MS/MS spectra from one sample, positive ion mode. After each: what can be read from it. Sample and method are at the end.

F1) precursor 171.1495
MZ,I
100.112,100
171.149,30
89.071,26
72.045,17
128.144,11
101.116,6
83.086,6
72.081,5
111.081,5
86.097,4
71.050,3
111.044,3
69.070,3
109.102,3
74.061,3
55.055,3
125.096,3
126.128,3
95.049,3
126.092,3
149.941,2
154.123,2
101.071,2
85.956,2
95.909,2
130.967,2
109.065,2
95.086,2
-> Ion C9H19N2O+, likely [M+H]+ of C9H18N2O; structure open. Estimated probability 0.92. RT 6.4 min.
Structure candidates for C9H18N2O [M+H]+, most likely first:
  3-amino-N-cyclohexylpropanamide, NCCC(=O)NC1CCCCC1: 0.04
  1-Cyclohexyl-3-ethylurea, CCNC(=O)NC1CCCCC1: 0.04
  2-amino-N-cyclohexylpropanamide, CC(N)C(=O)NC1CCCCC1: 0.03
  something else: 0.89
Assigned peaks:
  m/z 72.045 C3H6NO+ (loss of C6H13N)
  m/z 72.081 C4H10N+ (loss of C5H9NO)
  m/z 83.086 C6H11+ (loss of C3H8N2O)
  m/z 89.071 C3H9N2O+ (loss of C6H10)
  m/z 100.112 C6H14N+ (loss of C3H5NO)
  m/z 111.081 C7H11O+ (loss of C2H8N2)
  m/z 128.144 C8H18N+ (loss of HNCO)
  m/z 171.149 C9H19N2O+ precursor

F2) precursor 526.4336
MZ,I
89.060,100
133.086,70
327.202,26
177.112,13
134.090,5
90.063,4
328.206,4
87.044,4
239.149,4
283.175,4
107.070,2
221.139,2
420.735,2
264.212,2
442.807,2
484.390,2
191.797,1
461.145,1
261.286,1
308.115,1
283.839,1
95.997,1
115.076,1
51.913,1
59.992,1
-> Ion C27H60NO8+, likely [M+NH4]+ of C27H56O8; structure open. Estimated probability 0.98. RT 6.2 min.
Structure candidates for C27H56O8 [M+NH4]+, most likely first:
  CCCCCCCCCCCCCOCCOCCOCCOCCOCCOCCOCCO: 0.19
  CCCCCCCCCCCC(C)OCCOCCOCCOCCOCCOCCOCCO (in silico): 0.10
  something else: 0.71
Assigned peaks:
  m/z 327.202 C14H31O8+ (loss of C13H29N)

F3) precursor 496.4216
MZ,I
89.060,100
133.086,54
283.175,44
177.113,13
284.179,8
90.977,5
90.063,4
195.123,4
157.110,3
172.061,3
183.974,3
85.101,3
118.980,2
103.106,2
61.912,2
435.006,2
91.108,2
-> Ion C26H58NO7+, likely [M+NH4]+ of C26H54O7; structure open. Estimated probability 0.90. RT 6.6 min.
Structure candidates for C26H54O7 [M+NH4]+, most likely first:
  3,6,9,12,15,18-Hexaoxadotriacontan-1-ol, CCCCCCCCCCCCCCOCCOCCOCCOCCOCCOCCO: 0.30
  CCCCCCCCCCCCC(C)OCCOCCOCCOCCOCCOCCO (in silico): 0.07
  something else: 0.63
Assigned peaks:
  m/z 283.175 C12H27O7+

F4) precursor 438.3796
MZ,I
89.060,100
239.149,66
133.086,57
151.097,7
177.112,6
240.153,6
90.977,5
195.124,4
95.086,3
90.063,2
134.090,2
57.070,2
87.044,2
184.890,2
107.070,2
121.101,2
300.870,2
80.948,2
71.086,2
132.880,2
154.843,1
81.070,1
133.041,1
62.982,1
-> Ion C23H52NO6+, likely [M+NH4]+ of C23H48O6; structure open. Estimated probability 0.94. RT 6.2 min.
Structure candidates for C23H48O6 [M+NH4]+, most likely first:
  2-[2-[2-[2-(2-tridecoxyethoxy)ethoxy]ethoxy]ethoxy]ethanol, CCCCCCCCCCCCCOCCOCCOCCOCCOCCO: 0.22
  CCCCCCCCCCCC(C)OCCOCCOCCOCCOCCO (in silico): 0.05
  something else: 0.73
Assigned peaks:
  m/z 151.097 C6H15O4+
  m/z 195.124 C8H19O5+
  m/z 239.149 C10H23O6+ (loss of C13H29N)

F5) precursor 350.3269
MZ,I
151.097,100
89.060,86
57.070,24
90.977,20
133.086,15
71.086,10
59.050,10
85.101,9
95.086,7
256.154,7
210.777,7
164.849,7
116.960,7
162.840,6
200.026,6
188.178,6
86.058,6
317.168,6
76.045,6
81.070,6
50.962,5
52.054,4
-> Ion C19H44NO4+, likely [M+NH4]+ of C19H40O4; structure open. Estimated probability 0.90. RT 6.5 min.
Structure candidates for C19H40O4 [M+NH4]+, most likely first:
  2-[2-(2-tridecoxyethoxy)ethoxy]ethanol, CCCCCCCCCCCCCOCCOCCOCCO: 0.50
  2-[2-(2-tridecan-2-yloxyethoxy)ethoxy]ethanol, CCCCCCCCCCCC(C)OCCOCCOCCO: 0.09
  something else: 0.41
Assigned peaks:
  m/z 57.070 C4H9+
  m/z 59.050 C3H7O+
  m/z 71.086 C5H11+
  m/z 81.070 C6H9+
  m/z 85.101 C6H13+
  m/z 95.086 C7H11+
  m/z 151.097 C6H15O4+ (loss of C13H29N)

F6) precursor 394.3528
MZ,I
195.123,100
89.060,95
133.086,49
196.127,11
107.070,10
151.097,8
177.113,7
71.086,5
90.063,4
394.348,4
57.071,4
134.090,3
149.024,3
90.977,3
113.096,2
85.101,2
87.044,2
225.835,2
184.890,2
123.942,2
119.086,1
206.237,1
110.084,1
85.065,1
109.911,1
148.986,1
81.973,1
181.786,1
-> Ion C21H48NO5+, likely [M+NH4]+ of C21H44O5; structure open. Estimated probability 0.98. RT 6.3 min.
Structure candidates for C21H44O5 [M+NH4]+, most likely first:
  2-[2-[2-(2-tridecoxyethoxy)ethoxy]ethoxy]ethanol, CCCCCCCCCCCCCOCCOCCOCCOCCO: 0.13
  2-[2-[2-(2-tridecan-7-yloxyethoxy)ethoxy]ethoxy]ethanol, CCCCCCC(CCCCCC)OCCOCCOCCOCCO: 0.06
  CCCCCCCCCCCC(C)OCCOCCOCCOCCO (in silico): 0.04
  something else: 0.77
Assigned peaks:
  m/z 71.086 C5H11+
  m/z 107.070 C4H11O3+
  m/z 151.097 C6H15O4+
  m/z 195.123 C8H19O5+ (loss of C13H29N)

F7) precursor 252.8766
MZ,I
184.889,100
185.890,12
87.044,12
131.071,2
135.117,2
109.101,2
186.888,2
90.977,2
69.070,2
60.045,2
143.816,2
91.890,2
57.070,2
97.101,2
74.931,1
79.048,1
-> No confident match or formula. RT 6.7 min.

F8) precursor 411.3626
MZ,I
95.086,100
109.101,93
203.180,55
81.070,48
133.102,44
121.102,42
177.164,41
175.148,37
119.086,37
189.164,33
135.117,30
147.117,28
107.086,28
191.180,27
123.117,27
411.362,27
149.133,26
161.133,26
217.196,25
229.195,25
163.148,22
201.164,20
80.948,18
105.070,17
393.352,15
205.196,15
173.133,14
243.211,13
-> Composition C29H47O+; not identified further. Estimated probability 0.99. RT 6.8 min.
Assigned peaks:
  m/z 81.070 C6H9+
  m/z 95.086 C7H11+
  m/z 105.070 C8H9+
  m/z 107.086 C8H11+
  m/z 109.101 C8H13+
  m/z 119.086 C9H11+
  m/z 121.102 C9H13+
  m/z 123.117 C9H15+
  m/z 133.102 C10H13+
  m/z 135.117 C10H15+
  m/z 147.117 C11H15+
  m/z 149.133 C11H17+
  m/z 161.133 C12H17+
  m/z 163.148 C12H19+
  m/z 173.133 C13H17+
  m/z 175.148 C13H19+
  m/z 177.164 C13H21+
  m/z 189.164 C14H21+
  m/z 191.180 C14H23+
  m/z 201.164 C15H21+
  m/z 203.180 C15H23+
  m/z 205.196 C15H25+
  m/z 217.196 C16H25+ (loss of C13H22O)
  m/z 229.195 C17H25+ (loss of C12H22O)
  m/z 243.211 C18H27+ (loss of C11H20O)
  m/z 393.352 C29H45+ (loss of H2O)
  m/z 411.362 C29H47O+ precursor

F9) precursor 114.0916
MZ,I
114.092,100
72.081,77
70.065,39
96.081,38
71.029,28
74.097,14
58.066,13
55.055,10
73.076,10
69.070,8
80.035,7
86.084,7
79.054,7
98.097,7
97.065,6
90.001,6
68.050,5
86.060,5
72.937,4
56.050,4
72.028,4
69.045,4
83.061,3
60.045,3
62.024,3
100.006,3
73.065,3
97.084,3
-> Composition C6H12NO+; not identified further. Estimated probability 1.00. RT 6.2 min.
Assigned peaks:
  m/z 55.055 C4H7+ (loss of C2H5NO)
  m/z 56.050 C3H6N+ (loss of C3H6O)
  m/z 58.066 C3H8N+ (loss of C3H4O)
  m/z 68.050 C4H6N+ (loss of C2H6O)
  m/z 69.070 C5H9+ (loss of CH3NO)
  m/z 70.065 C4H8N+ (loss of C2H4O)
  m/z 72.081 C4H10N+ (loss of C2H2O)
  m/z 79.054 C6H7+ (loss of H2O + NH3)
  m/z 86.060 C4H8NO+ (loss of C2H4)
  m/z 96.081 C6H10N+ (loss of H2O)
  m/z 97.065 C6H9O+ (loss of NH3)
  m/z 114.092 C6H12NO+ precursor

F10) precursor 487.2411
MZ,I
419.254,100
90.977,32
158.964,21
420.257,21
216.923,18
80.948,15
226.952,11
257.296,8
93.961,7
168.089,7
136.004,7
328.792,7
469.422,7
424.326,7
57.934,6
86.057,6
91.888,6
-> Unknown. RT 6.2 min.

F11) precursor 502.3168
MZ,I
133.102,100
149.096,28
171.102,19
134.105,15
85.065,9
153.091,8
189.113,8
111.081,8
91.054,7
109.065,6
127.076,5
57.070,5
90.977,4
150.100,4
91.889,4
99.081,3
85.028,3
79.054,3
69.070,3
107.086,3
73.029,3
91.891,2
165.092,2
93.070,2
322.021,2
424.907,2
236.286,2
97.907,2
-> Level 3: C29H40O6 | [M+NH4]+ | C1(c2ccc(CCC)cc2)OC(C(O)CO)C2OC(c3ccc(CCC)cc3)OC(CCC)C2O1 or isomer. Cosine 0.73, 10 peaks. RT 6.3 min.
Assigned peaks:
  m/z 79.054 C6H7+
  m/z 85.065 C5H9O+
  m/z 91.054 C7H7+
  m/z 109.065 C7H9O+
  m/z 133.102 C10H13+
  m/z 149.096 C10H13O+
  m/z 153.091 C9H13O2+
  m/z 171.102 C9H15O3+
  m/z 189.113 C9H17O4+

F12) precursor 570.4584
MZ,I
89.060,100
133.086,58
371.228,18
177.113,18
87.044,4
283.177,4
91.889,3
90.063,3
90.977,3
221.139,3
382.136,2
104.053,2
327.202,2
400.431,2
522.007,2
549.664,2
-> Ion C29H64NO9+, likely [M+NH4]+ of C29H60O9; structure open. Estimated probability 0.96. RT 6.2 min.
Structure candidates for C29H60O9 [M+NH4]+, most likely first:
  CCCCCCCCCCCC(C)OCCOCCOCCOCCOCCOCCOCCOCCO: 0.26
  CCCCCCCCCCCCCOCCOCCOCCOCCOCCOCCOCCOCCO: 0.14
  CCCCCCCCCCC(CC)OCCOCCOCCOCCOCCOCCOCCOCCO (in silico): 0.04
  CCCCCCC(CCCCCC)OCCOCCOCCOCCOCCOCCOCCOCCO (in silico): 0.03
  something else: 0.53
Assigned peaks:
  m/z 87.044 C4H7O2+
  m/z 89.060 C4H9O2+
  m/z 133.086 C6H13O3+
  m/z 177.113 C8H17O4+
  m/z 371.228 C16H35O9+ (loss of C13H29N)

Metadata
Species: Homo sapiens
MS platform: Q Exactive
Preparation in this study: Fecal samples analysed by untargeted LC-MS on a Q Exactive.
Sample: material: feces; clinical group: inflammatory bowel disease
Project: IBD Stool Samples Metabolomics
